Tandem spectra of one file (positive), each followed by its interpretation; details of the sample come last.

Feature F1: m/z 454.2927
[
(85.0669 44)
(91.0521 45)
(95.0848 63) <C7H11+>
(98.9817 116)
(109.1028 62)
(125.0968 39)
(128.1118 54)
(131.0057 50)
(136.9299 54)
(138.9658 51)
(140.0764 59)
(142.0762 49)
(145.1204 60)
(149.0087 70)
(184.0773 57)
(191.1721 55)
(198.0575 48)
(224.0326 44) <C6H11NO6P+>
(239.2434 116)
(243.0577 45)
(268.2873 60)
(282.2819 112)
(283.2901 82)
(291.0237 52)
(300.9272 39)
(311.1753 46)
(313.2730 1000) <C19H37O3+ (C2H8NO4P lost)>
(314.2767 173)
(315.2845 131)
(316.3089 59)
(331.2196 47)
(336.3220 43)
(353.1808 49)
(371.1599 45)
(413.2725 54)
(436.2871 42)
]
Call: Ion formula C21H45NO7P+; adduct and structure open. Likely class: Glycerophospholipids. Elutes at 6.7 min.

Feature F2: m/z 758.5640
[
(58.9918 70)
(146.9751 95)
(182.8249 58)
(183.8073 80)
(184.0738 1000) <C5H15NO4P+>
(185.0770 92)
(191.1805 55) <C14H23+>
(263.2548 64)
(311.0493 58)
(314.2690 69) <C18H36NO3+>
(328.0871 80)
(357.1559 76)
(364.8987 81)
(399.0276 67)
(400.9478 81)
(487.7195 80)
(493.1739 93)
(496.3441 70)
(504.7809 58)
(506.1077 63)
(507.2313 55)
(511.3224 55)
(538.3020 90)
(550.5047 61)
(551.5032 61) <C35H67O4+>
(553.5078 67)
(562.8206 57)
(573.4909 69)
(597.3066 60)
(602.2040 61)
(613.4464 55)
(618.5627 64)
(621.6218 60) <C41H81O3+ (CNO5P lost)>
(659.1342 83)
(729.2196 61)
(756.5579 156)
]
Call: Lipid: PC 34:2 (C42H80NO8P, [M+H]+). Elutes at 7.6 min.

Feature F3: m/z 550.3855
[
(104.1078 200) <C5H14NO+>
(105.1154 98)
(121.1007 85) <C9H13+>
(124.9991 89) <C2H6O4P+>
(133.0880 130)
(160.9873 68)
(163.0139 90)
(166.0649 85) <C12H8N+>
(176.7851 77)
(184.0728 1000) <C5H15NO4P+>
(185.0833 111) <C12H11NO+•>
(186.0781 117)
(209.0897 141)
(240.0950 89)
(252.8897 70)
(258.9923 85)
(272.9770 73)
(301.1414 98) <C11H26O7P+>
(305.9798 85)
(313.2339 115)
(317.0026 105)
(317.1229 92)
(345.0141 75)
(367.3195 109) <C23H43O3+ (C5H14NO4P lost)>
(395.8693 90)
(402.7452 72)
(408.1447 96)
(471.0638 68)
(473.2970 75)
(477.2492 83)
(487.0570 81)
(491.2644 77)
(532.3773 169) <C28H55NO6P+ (H2O lost)>
(547.3380 77)
(548.3802 75)
(550.3864 388)
]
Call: Level 3: LPC 20:1 | C28H56NO7P | [M+H]+. Elutes at 7.6 min.

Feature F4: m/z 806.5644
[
(70.8878 81)
(184.0728 1000) <C5H15NO4P+>
(186.0751 96)
(208.0157 108) <C9H7NO3P+>
(279.2758 142)
(287.1436 96) <C21H19O+>
(321.2420 83) <C20H33O3+>
(331.2231 114)
(348.1925 62) <C16H31NO5P+>
(435.1252 83)
(439.3024 108)
(440.8064 86)
(452.1568 77)
(453.2210 110)
(475.0926 66)
(487.1966 90)
(497.2031 66)
(525.3466 86)
(526.3403 96)
(531.1398 90)
(547.3464 88)
(606.5331 75)
(623.5058 77)
(625.5326 70)
(626.5820 86)
(643.1554 62)
(666.5131 108)
(705.6959 70)
(710.9017 62)
(747.3992 70)
(763.5498 66)
(783.5245 96)
(788.5515 86)
(803.5035 90)
(804.6591 92)
(806.5672 211) <C46H81NO8P+ (precursor)>
]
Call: Level 3: PC 38:6 | C46H80NO8P | [M+H]+. Elutes at 8.2 min.

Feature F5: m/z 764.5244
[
(85.0998 63)
(93.0411 80)
(117.0745 63)
(119.0876 71)
(121.0961 57)
(125.0011 57)
(145.1012 57) <C11H13+>
(147.0785 58)
(148.1218 66)
(157.1536 55)
(165.0860 55)
(184.0729 1000) <C5H15NO4P+>
(185.0757 146)
(186.0742 67)
(187.0960 65) <C9H15O4+>
(201.1635 65) <C15H21+>
(223.1496 69)
(227.1254 60)
(231.1424 54)
(239.2469 69)
(311.2417 65)
(313.2751 55) <C19H37O3+>
(381.2827 58)
(386.2780 56)
(406.3187 62)
(408.3188 80)
(466.6724 55)
(509.2515 59)
(565.4258 55)
(623.5006 567)
(624.5057 403)
(625.5107 258)
(626.5020 107)
(627.5237 66)
(705.4686 57)
(762.5793 71)
]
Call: Ion formula C43H75NO8P+; adduct and structure open. Likely class: Glycerophospholipids. Elutes at 9.2 min.

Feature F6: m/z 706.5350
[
(124.9968 72)
(148.9917 87)
(172.0412 85)
(181.8932 80)
(182.8597 61)
(184.0729 1000) <C5H15NO4P+>
(184.9002 71)
(185.0732 159)
(200.1190 77)
(212.0721 65)
(229.1402 91)
(295.1755 72)
(309.1867 67) <C21H25O2+>
(311.1893 59)
(328.7857 53)
(364.2531 55)
(366.2590 61)
(388.2488 59) <C23H34NO4+>
(397.9559 65)
(405.2779 55) <C21H42O5P+>
(421.2228 56)
(433.0132 55)
(457.4178 77)
(479.2701 63)
(528.9890 79)
(551.3114 61)
(607.4001 59)
(664.4474 67)
(672.3766 57)
(675.4265 63)
(675.9948 65)
(703.3080 68)
(703.5380 83)
(704.4481 59)
(704.5737 55)
(706.5310 107) <C38H77NO8P+ (precursor)>
]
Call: PC 30:0, C38H76NO8P, [M+H]+; phosphatidylcholine by its class-specific fragments. Elutes at 10.5 min.

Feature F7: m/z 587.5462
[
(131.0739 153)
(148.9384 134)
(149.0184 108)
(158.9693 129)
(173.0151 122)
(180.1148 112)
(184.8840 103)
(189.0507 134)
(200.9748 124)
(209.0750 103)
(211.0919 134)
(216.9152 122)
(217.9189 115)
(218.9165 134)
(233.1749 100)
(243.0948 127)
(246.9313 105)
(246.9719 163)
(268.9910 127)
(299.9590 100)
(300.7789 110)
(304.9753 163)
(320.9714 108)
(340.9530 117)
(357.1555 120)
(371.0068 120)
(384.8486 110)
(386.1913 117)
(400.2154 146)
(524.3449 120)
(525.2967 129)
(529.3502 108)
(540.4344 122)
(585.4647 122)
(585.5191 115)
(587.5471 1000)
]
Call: Not annotated. Elutes at 11.6 min.

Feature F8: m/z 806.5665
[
(89.0620 81)
(140.0695 65)
(158.9784 59)
(184.0728 1000) <C5H15NO4P+>
(184.8329 79)
(215.9547 78)
(218.9240 63)
(226.9537 131)
(229.1647 67)
(264.8507 59)
(271.9828 62)
(279.2695 59) <C19H35O+>
(298.8554 60)
(326.9757 67)
(342.8701 60)
(353.8055 78)
(381.8912 89)
(385.2588 65)
(421.0562 72)
(442.8100 77)
(460.2928 60)
(462.2267 63) <C21H37NO8P+>
(462.7740 83)
(479.3531 60) <C32H47O3+>
(480.7796 73)
(542.8132 71)
(605.5604 62)
(612.8562 59)
(621.5107 71)
(640.9857 76)
(703.7606 62)
(719.4622 60) <C41H68O8P+ (C5H13N lost)>
(723.6161 62)
(749.4999 66)
(759.4975 82)
(804.5341 62)
]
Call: phosphatidylcholine; PC 38:6; C46H80NO8P; [M+H]+. Elutes at 13.3 min.

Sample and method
Sample origin: Mus musculus
Mass spectrometer: maXis
Preparation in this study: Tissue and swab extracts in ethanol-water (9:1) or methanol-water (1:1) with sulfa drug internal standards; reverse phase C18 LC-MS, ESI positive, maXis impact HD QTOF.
This injection: extract: ethanol-water (9:1); method: extraction ethanol-water (9:1); C18 positive ESI; genotype: germ free; health: healthy; sex: female
Title: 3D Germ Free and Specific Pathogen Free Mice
